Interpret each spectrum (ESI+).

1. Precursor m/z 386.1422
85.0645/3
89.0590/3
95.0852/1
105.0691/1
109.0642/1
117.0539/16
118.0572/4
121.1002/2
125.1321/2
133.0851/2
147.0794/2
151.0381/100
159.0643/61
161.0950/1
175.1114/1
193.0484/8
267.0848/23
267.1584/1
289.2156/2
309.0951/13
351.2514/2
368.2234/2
Likely formula C17H20O9 ([M+NH4]+, ion C17H24NO9+). Retention time: 507 s.
Assigned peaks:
  117.0539 C5H9O3+
  151.0381 C8H7O3+
  159.0643 C7H11O4+
  193.0484 C10H9O4+
  267.0848 C13H15O6+
  309.0951 C15H17O7+

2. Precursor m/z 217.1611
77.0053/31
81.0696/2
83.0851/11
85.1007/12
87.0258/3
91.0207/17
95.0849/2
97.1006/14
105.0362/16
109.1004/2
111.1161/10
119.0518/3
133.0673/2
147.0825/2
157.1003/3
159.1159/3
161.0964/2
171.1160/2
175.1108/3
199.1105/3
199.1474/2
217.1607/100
Likely formula C12H24OS ([M+H]+, ion C12H25OS+). Retention time: 501 s.
Assigned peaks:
  77.0053 C2H5OS+
  81.0696 C6H9+
  83.0851 C6H11+
  85.1007 C6H13+
  87.0258 C4H7S+
  91.0207 C3H7OS+
  95.0849 C7H11+
  97.1006 C7H13+
  105.0362 C4H9OS+
  109.1004 C8H13+
  111.1161 C8H15+
  119.0518 C5H11OS+
  133.0673 C6H13OS+
  147.0825 C7H15OS+
  217.1607 precursor

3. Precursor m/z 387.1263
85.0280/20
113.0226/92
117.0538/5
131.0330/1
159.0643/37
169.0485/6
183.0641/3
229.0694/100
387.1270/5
Ion formula probably C17H23O10+. Retention time: 510 s.
Assigned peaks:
  85.0280 C4H5O2+
  113.0226 C5H5O3+
  117.0538 C5H9O3+
  159.0643 C7H11O4+
  169.0485 C8H9O4+
  229.0694 C10H13O6+
  387.1270 precursor

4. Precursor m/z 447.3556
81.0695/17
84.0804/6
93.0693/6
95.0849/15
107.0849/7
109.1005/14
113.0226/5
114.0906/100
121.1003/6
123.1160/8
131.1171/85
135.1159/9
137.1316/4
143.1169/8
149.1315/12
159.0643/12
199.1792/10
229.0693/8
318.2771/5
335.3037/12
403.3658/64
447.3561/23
Likely formula C27H46N2O3 ([M+H]+, ion C27H47N2O3+). Class: Prenol lipids. Retention time: 503 s.
Assigned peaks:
  81.0695 C6H9+
  84.0804 C5H10N+
  93.0693 C7H9+
  95.0849 C7H11+
  107.0849 C8H11+
  109.1005 C8H13+
  113.0226 C5H5O3+
  114.0906 C6H12NO+
  121.1003 C9H13+
  123.1160 C9H15+
  131.1171 C6H15N2O+
  135.1159 C10H15+
  137.1316 C10H17+
  143.1169 C7H15N2O+
  149.1315 C11H17+
  199.1792 C11H23N2O+
  318.2771 C21H36NO+
  335.3037 C21H39N2O+
  403.3658 C26H47N2O+
  447.3561 precursor

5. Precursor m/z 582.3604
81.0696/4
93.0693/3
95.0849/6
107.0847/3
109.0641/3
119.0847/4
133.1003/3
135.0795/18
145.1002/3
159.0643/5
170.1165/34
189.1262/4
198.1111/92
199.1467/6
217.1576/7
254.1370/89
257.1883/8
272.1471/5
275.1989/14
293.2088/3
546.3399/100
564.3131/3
Composition C31H52NO9+; not identified further. Retention time: 496 s.
Assigned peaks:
  81.0696 C6H9+
  95.0849 C7H11+
  135.0795 C9H11O+
  159.0643 C7H11O4+
  170.1165 C9H16NO2+
  198.1111 C10H16NO3+
  199.1467 C15H19+
  217.1576 C15H21O+
  254.1370 C13H20NO4+
  257.1883 C18H25O+
  272.1471 C13H22NO5+
  275.1989 C18H27O2+
  546.3399 C31H48NO7+

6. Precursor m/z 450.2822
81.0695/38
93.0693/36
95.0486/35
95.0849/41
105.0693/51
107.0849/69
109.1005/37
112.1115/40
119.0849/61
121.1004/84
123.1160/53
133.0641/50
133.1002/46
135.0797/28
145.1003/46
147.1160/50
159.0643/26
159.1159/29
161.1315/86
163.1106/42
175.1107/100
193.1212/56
Composition C25H40NO6+; not identified further. Retention time: 496 s.
Assigned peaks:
  81.0695 C6H9+
  93.0693 C7H9+
  95.0486 C6H7O+
  95.0849 C7H11+
  105.0693 C8H9+
  107.0849 C8H11+
  109.1005 C8H13+
  112.1115 C7H14N+
  119.0849 C9H11+
  121.1004 C9H13+
  123.1160 C9H15+
  133.0641 C9H9O+
  133.1002 C10H13+
  135.0797 C9H11O+
  145.1003 C11H13+
  147.1160 C11H15+
  159.0643 C7H11O4+
  159.1159 C12H15+
  161.1315 C12H17+
  163.1106 C11H15O+
  175.1107 C12H15O+
  193.1212 C12H17O2+

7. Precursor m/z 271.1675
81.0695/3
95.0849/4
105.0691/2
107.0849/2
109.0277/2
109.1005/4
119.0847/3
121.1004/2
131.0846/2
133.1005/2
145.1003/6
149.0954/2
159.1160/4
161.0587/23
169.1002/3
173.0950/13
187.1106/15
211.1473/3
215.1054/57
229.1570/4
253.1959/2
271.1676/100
Composition C18H23O2+; not identified further. Retention time: 511 s.
Assigned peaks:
  81.0695 C6H9+
  95.0849 C7H11+
  105.0691 C8H9+
  107.0849 C8H11+
  109.0277 C6H5O2+
  109.1005 C8H13+
  119.0847 C9H11+
  145.1003 C11H13+
  159.1160 C12H15+
  161.0587 C10H9O2+
  169.1002 C13H13+
  173.0950 C12H13O+
  187.1106 C13H15O+
  211.1473 C16H19+
  215.1054 C14H15O2+
  229.1570 C16H21O+
  271.1676 precursor

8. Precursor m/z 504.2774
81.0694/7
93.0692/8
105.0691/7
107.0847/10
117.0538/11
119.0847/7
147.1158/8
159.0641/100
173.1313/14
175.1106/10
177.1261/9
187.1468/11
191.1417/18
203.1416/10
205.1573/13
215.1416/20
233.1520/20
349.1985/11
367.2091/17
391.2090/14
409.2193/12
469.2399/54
Likely formula C24H38O10 ([M+NH4]+, ion C24H42NO10+). Retention time: 492 s.
Assigned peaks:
  81.0694 C6H9+
  93.0692 C7H9+
  105.0691 C8H9+
  107.0847 C8H11+
  117.0538 C5H9O3+
  119.0847 C9H11+
  147.1158 C11H15+
  159.0641 C7H11O4+
  173.1313 C13H17+
  175.1106 C12H15O+
  177.1261 C12H17O+
  187.1468 C14H19+
  191.1417 C13H19O+
  203.1416 C14H19O+
  205.1573 C14H21O+
  215.1416 C15H19O+
  233.1520 C15H21O2+
  367.2091 C20H31O6+
  391.2090 C22H31O6+
  409.2193 C22H33O7+
  469.2399 C24H37O9+

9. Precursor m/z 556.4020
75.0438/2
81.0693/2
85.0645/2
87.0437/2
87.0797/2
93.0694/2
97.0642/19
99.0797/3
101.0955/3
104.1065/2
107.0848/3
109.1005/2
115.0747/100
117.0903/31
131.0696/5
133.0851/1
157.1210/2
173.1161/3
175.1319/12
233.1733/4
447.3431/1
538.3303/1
Likely formula C27H54O10 ([M+NH4]+, ion C27H58NO10+). Retention time: 509 s.
Assigned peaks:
  97.0642 C6H9O+
  115.0747 C6H11O2+
  117.0903 C6H13O2+
  131.0696 C6H11O3+
  175.1319 C9H19O3+

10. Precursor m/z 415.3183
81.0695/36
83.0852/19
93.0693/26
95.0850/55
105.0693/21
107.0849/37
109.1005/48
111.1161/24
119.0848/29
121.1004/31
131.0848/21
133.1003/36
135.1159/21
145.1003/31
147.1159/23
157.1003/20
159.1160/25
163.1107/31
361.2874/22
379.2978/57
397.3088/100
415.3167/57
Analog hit: cholestan-6-oxo-3,5-diol (LMST01010126) | CC(C)CCCC(C)C1CCC2C3CC(=O)C4(O)CC(O)CCC4(C)C3CCC12C | [M+H-H2O]+ | delta +13.9793 | +O -H2. 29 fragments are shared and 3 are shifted. Ion formula C27H43O3+. Treat the relationship as a lead only. Retention time: 508 s.
Assigned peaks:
  81.0695 C6H9+
  83.0852 C6H11+
  93.0693 C7H9+
  95.0850 C7H11+
  105.0693 C8H9+
  107.0849 C8H11+
  109.1005 C8H13+
  111.1161 C8H15+
  119.0848 C9H11+
  121.1004 C9H13+
  131.0848 C10H11+
  133.1003 C10H13+
  135.1159 C10H15+
  145.1003 C11H13+
  147.1159 C11H15+
  157.1003 C12H13+
  159.1160 C12H15+
  163.1107 C11H15O+
  379.2978 C27H39O+
  397.3088 C27H41O2+
  415.3167 precursor

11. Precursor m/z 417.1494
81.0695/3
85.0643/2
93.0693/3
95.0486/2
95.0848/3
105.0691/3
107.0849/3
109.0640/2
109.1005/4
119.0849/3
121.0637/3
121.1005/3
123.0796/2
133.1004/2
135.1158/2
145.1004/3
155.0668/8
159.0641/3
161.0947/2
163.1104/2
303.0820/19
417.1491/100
Likely formula C20H26O8 ([M+Na]+, ion C20H26NaO8+). Retention time: 491 s.
Assigned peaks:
  81.0695 C6H9+
  85.0643 C5H9O+
  93.0693 C7H9+
  95.0486 C6H7O+
  95.0848 C7H11+
  105.0691 C8H9+
  107.0849 C8H11+
  109.0640 C7H9O+
  109.1005 C8H13+
  119.0849 C9H11+
  121.0637 C8H9O+
  121.1005 C9H13+
  123.0796 C8H11O+
  133.1004 C10H13+
  135.1158 C10H15+
  145.1004 C11H13+
  155.0668 C6H12NaO3+
  159.0641 C7H11O4+
  161.0947 C11H13O+
  163.1104 C11H15O+
  303.0820 C14H16NaO6+
  417.1491 precursor
Ranked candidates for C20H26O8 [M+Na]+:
  6-[2-(5-carboxypentoxycarbonyl)benzoyl]oxyhexanoic acid, O=C(O)CCCCCOC(=O)c1ccccc1C(=O)OCCCCCC(=O)O: 0.14
  not listed: 0.86

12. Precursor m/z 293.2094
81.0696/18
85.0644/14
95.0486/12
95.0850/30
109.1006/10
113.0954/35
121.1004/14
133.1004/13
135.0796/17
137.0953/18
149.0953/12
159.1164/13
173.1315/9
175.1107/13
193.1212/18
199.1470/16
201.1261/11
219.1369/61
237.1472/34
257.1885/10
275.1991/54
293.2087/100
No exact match. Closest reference: 7-methylidene-10-oxo-4-propan-2-ylundec-5-enoic acid, C=C(C=CC(CCC(=O)O)C(C)C)CCC(C)=O ([M+H-H2O]+ 235.1693), shifted by +58.0419 (+C3H6O). (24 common, 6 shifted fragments) That gives C18H29O3+. The link is tentative. Retention time: 498 s.
Assigned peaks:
  81.0696 C6H9+
  85.0644 C5H9O+
  95.0486 C6H7O+
  95.0850 C7H11+
  109.1006 C8H13+
  113.0954 C7H13O+
  121.1004 C9H13+
  133.1004 C10H13+
  137.0953 C9H13O+
  149.0953 C10H13O+
  159.1164 C12H15+
  173.1315 C13H17+
  175.1107 C12H15O+
  199.1470 C15H19+
  219.1369 C14H19O2+
  237.1472 C14H21O3+
  257.1885 C18H25O+
  275.1991 C18H27O2+
  293.2087 precursor

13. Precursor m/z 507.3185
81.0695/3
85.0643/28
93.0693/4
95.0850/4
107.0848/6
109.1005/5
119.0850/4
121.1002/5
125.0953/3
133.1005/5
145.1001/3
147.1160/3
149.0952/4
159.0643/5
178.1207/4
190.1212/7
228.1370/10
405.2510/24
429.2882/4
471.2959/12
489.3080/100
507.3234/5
Likely formula C31H42N2O4 ([M+H]+, ion C31H43N2O4+). Retention time: 490 s.
Assigned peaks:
  85.0643 C5H9O+
  95.0850 C7H11+
  107.0848 C8H11+
  109.1005 C8H13+
  121.1002 C9H13+
  133.1005 C10H13+
  159.0643 C7H11O4+
  190.1212 C12H16NO+
  228.1370 C15H18NO+
  405.2510 C26H33N2O2+
  471.2959 C31H39N2O2+
  489.3080 C31H41N2O3+
  507.3234 precursor

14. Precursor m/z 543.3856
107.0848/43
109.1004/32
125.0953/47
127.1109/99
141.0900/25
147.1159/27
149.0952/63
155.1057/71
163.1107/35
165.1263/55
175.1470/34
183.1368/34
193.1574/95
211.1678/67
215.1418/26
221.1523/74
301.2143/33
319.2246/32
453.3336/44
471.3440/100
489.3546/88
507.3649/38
Likely formula C30H54O8 ([M+H]+, ion C30H55O8+). Retention time: 511 s.
Assigned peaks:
  107.0848 C8H11+
  109.1004 C8H13+
  125.0953 C8H13O+
  127.1109 C8H15O+
  141.0900 C8H13O2+
  147.1159 C11H15+
  149.0952 C10H13O+
  155.1057 C9H15O2+
  163.1107 C11H15O+
  165.1263 C11H17O+
  175.1470 C13H19+
  183.1368 C11H19O2+
  193.1574 C13H21O+
  211.1678 C13H23O2+
  215.1418 C15H19O+
  221.1523 C14H21O2+
  453.3336 C30H45O3+
  471.3440 C30H47O4+
  489.3546 C30H49O5+
  507.3649 C30H51O6+

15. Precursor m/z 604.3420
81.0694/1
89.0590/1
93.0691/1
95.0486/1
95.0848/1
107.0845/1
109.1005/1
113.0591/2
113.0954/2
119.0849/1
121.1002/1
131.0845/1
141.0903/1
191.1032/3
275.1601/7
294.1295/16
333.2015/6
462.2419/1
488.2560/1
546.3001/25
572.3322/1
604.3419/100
Composition C31H51NNaO9+; not identified further. Another ion of the same compound would help confirm this. Retention time: 496 s.
Assigned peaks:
  95.0848 C7H11+
  113.0591 C6H9O2+
  113.0954 C7H13O+
  191.1032 C10H16NaO2+
  275.1601 C15H24NaO3+
  294.1295 C13H21NNaO5+
  333.2015 C18H30NaO4+
  462.2419 C23H37NNaO7+
  546.3001 C28H45NNaO8+
  604.3419 precursor

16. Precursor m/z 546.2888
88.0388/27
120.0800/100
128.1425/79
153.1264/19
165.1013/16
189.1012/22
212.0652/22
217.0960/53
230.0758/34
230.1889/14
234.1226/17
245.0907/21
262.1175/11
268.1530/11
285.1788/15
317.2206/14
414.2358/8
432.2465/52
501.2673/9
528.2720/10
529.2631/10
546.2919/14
Likely formula C27H39N5O7 ([M+H]+, ion C27H40N5O7+). Retention time: 490 s.
Assigned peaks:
  88.0388 C3H6NO2+
  120.0800 C8H10N+
  128.1425 C8H18N+
  153.1264 C10H17O+
  165.1013 C9H13N2O+
  189.1012 C11H13N2O+
  212.0652 C8H10N3O4+
  217.0960 C12H13N2O2+
  230.0758 C8H12N3O5+
  230.1889 C16H24N+
  234.1226 C12H16N3O2+
  245.0907 C13H13N2O3+
  262.1175 C13H16N3O3+
  285.1788 C14H25N2O4+
  317.2206 C19H29N2O2+
  414.2358 C23H32N3O4+
  432.2465 C23H34N3O5+
  501.2673 C26H37N4O6+
  529.2631 C27H37N4O7+
  546.2919 precursor

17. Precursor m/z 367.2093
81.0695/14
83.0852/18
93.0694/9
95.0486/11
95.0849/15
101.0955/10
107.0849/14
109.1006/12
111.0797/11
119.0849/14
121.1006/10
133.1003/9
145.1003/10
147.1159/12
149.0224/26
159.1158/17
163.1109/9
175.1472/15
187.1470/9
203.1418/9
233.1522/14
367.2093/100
Composition C20H31O6+; not identified further. Class: Prenol lipids. Retention time: 495 s.
Assigned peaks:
  81.0695 C6H9+
  83.0852 C6H11+
  93.0694 C7H9+
  95.0486 C6H7O+
  95.0849 C7H11+
  101.0955 C6H13O+
  107.0849 C8H11+
  109.1006 C8H13+
  111.0797 C7H11O+
  119.0849 C9H11+
  121.1006 C9H13+
  133.1003 C10H13+
  145.1003 C11H13+
  147.1159 C11H15+
  149.0224 C8H5O3+
  159.1158 C12H15+
  163.1109 C11H15O+
  175.1472 C13H19+
  187.1470 C14H19+
  203.1418 C14H19O+
  233.1522 C15H21O2+
  367.2093 precursor

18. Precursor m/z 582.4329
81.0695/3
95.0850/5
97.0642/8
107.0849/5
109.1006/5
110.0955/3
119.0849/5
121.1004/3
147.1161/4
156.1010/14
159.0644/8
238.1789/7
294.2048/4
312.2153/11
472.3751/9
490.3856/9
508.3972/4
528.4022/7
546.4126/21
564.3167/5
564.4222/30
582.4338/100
Composition C33H60NO7+; not identified further. Retention time: 509 s.
Assigned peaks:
  81.0695 C6H9+
  95.0850 C7H11+
  97.0642 C6H9O+
  107.0849 C8H11+
  109.1006 C8H13+
  110.0955 C7H12N+
  119.0849 C9H11+
  121.1004 C9H13+
  147.1161 C11H15+
  156.1010 C8H14NO2+
  159.0644 C7H11O4+
  238.1789 C14H24NO2+
  294.2048 C17H28NO3+
  312.2153 C17H30NO4+
  472.3751 C30H50NO3+
  490.3856 C30H52NO4+
  508.3972 C30H54NO5+
  528.4022 C33H54NO4+
  546.4126 C33H56NO5+
  564.4222 C33H58NO6+
  582.4338 precursor

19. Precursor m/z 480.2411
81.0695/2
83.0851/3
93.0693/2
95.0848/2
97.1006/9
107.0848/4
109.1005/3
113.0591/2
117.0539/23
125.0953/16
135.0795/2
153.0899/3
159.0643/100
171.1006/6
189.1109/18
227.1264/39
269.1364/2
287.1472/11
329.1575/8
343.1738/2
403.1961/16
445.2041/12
Likely formula C21H34O11 ([M+NH4]+, ion C21H38NO11+). Class: Glycerolipids. Retention time: 499 s.
Assigned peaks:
  97.1006 C7H13+
  107.0848 C8H11+
  117.0539 C5H9O3+
  125.0953 C8H13O+
  159.0643 C7H11O4+
  171.1006 C9H15O3+
  189.1109 C9H17O4+
  227.1264 C12H19O4+
  287.1472 C14H23O6+
  329.1575 C16H25O7+
  445.2041 C21H33O10+

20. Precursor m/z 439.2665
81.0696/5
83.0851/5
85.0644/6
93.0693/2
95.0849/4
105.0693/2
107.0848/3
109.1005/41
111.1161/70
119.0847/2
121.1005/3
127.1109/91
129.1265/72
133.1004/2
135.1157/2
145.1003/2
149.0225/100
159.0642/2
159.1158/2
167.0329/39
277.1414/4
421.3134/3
Likely formula C24H38O7 ([M+H]+, ion C24H39O7+). Retention time: 497 s.
Assigned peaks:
  81.0696 C6H9+
  83.0851 C6H11+
  85.0644 C5H9O+
  95.0849 C7H11+
  109.1005 C8H13+
  111.1161 C8H15+
  127.1109 C8H15O+
  129.1265 C8H17O+
  149.0225 C8H5O3+
  167.0329 C8H7O4+

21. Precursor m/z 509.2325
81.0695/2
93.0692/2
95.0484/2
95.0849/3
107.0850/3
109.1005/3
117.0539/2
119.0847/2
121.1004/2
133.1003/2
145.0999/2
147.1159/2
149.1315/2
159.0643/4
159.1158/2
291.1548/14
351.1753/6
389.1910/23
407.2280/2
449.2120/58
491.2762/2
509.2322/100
Likely formula C24H38O10 ([M+Na]+, ion C24H38NaO10+). Retention time: 495 s.
Assigned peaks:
  95.0849 C7H11+
  107.0850 C8H11+
  109.1005 C8H13+
  119.0847 C9H11+
  133.1003 C10H13+
  159.0643 C7H11O4+
  291.1548 C15H24NaO4+
  351.1753 C17H28NaO6+
  389.1910 C20H30NaO6+
  449.2120 C22H34NaO8+
  509.2322 precursor

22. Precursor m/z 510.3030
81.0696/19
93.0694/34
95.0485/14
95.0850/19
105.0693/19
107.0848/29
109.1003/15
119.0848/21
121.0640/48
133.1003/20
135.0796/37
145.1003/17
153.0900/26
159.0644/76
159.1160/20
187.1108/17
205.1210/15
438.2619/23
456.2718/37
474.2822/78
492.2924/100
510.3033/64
Composition C27H44NO8+; not identified further. Retention time: 498 s.
Assigned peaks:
  81.0696 C6H9+
  93.0694 C7H9+
  95.0485 C6H7O+
  95.0850 C7H11+
  105.0693 C8H9+
  107.0848 C8H11+
  109.1003 C8H13+
  119.0848 C9H11+
  121.0640 C8H9O+
  133.1003 C10H13+
  135.0796 C9H11O+
  145.1003 C11H13+
  153.0900 C9H13O2+
  159.0644 C7H11O4+
  159.1160 C12H15+
  187.1108 C13H15O+
  205.1210 C13H17O2+
  438.2619 C27H36NO4+
  456.2718 C27H38NO5+
  474.2822 C27H40NO6+
  492.2924 C27H42NO7+
  510.3033 precursor

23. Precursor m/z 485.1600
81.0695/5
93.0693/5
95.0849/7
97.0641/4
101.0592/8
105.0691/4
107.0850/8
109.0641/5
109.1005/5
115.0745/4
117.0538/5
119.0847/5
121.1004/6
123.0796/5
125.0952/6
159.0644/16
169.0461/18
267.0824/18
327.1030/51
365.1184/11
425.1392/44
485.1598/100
Likely formula C20H30O12 ([M+Na]+, ion C20H30NaO12+). Class: Carboxylic acids and derivatives. Retention time: 492 s.
Assigned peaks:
  81.0695 C6H9+
  93.0693 C7H9+
  95.0849 C7H11+
  97.0641 C6H9O+
  101.0592 C5H9O2+
  105.0691 C8H9+
  107.0850 C8H11+
  109.0641 C7H9O+
  109.1005 C8H13+
  115.0745 C6H11O2+
  117.0538 C5H9O3+
  119.0847 C9H11+
  121.1004 C9H13+
  123.0796 C8H11O+
  125.0952 C8H13O+
  159.0644 C7H11O4+
  169.0461 C6H10NaO4+
  267.0824 C11H16NaO6+
  327.1030 C13H20NaO8+
  365.1184 C16H22NaO8+
  425.1392 C18H26NaO10+
  485.1598 precursor

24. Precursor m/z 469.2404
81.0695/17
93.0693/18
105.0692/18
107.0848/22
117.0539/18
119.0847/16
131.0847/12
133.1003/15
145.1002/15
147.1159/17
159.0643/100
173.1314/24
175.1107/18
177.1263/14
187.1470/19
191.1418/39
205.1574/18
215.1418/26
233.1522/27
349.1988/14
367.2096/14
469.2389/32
Composition C24H37O9+; not identified further. Retention time: 494 s.
Assigned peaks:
  81.0695 C6H9+
  93.0693 C7H9+
  105.0692 C8H9+
  107.0848 C8H11+
  117.0539 C5H9O3+
  119.0847 C9H11+
  131.0847 C10H11+
  133.1003 C10H13+
  145.1002 C11H13+
  147.1159 C11H15+
  159.0643 C7H11O4+
  173.1314 C13H17+
  175.1107 C12H15O+
  177.1263 C12H17O+
  187.1470 C14H19+
  191.1418 C13H19O+
  205.1574 C14H21O+
  215.1418 C15H19O+
  233.1522 C15H21O2+
  349.1988 C20H29O5+
  367.2096 C20H31O6+
  469.2389 precursor

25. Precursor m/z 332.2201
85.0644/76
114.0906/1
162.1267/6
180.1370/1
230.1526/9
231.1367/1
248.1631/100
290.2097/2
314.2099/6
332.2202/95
Composition C20H30NO3+; not identified further. Retention time: 490 s.
Assigned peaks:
  85.0644 C5H9O+
  162.1267 C11H16N+
  230.1526 C15H20NO+
  248.1631 C15H22NO2+
  314.2099 C20H28NO2+
  332.2202 precursor

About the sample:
Source given for the study: environmental samples
Mass spectrometer: Q Exactive
Study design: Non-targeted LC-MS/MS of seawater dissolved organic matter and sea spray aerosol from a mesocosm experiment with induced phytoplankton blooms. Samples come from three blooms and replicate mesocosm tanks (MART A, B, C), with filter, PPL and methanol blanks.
Sample metadata: bloom: 2; material: sea spray aerosol; time: time point A; setting: BEAST 2018 mesocosm experiment
Study: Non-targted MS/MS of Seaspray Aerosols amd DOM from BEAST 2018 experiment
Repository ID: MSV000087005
